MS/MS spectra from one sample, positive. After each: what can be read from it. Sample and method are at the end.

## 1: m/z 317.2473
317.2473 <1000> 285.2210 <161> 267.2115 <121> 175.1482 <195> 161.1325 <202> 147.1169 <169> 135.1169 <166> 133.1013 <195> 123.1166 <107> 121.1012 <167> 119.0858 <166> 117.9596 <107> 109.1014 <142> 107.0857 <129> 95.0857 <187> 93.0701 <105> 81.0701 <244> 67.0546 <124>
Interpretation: Ion formula C21H33O2+; adduct and structure open. Estimated probability 1.00. tR 8.4 min.
Assigned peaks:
67.0546: C5H7+
81.0701: C6H9+
93.0701: C7H9+
95.0857: C7H11+
107.0857: C8H11+
109.1014: C8H13+
119.0858: C9H11+
121.1012: C9H13+
123.1166: C9H15+
133.1013: C10H13+
135.1169: C10H15+
147.1169: C11H15+
161.1325: C12H17+
175.1482: C13H19+
267.2115: C20H27+
285.2210: C20H29O+
317.2473: precursor

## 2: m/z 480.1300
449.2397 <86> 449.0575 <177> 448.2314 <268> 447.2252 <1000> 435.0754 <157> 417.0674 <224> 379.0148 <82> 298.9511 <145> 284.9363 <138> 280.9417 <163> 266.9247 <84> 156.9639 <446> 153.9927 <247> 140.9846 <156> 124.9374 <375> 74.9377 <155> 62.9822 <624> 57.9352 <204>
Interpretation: Unknown. tR 8.3 min.

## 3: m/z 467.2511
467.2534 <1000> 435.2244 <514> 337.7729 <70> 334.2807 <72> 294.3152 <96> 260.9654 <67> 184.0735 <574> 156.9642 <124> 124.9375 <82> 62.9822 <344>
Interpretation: Not annotated. tR 8.3 min.

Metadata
Source: Mus musculus
MS platform: Q Exactive
Extract: methanol-water (1:1)
Method: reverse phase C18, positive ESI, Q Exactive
Study: ABX 3D Mouse Plates 1-16
MassIVE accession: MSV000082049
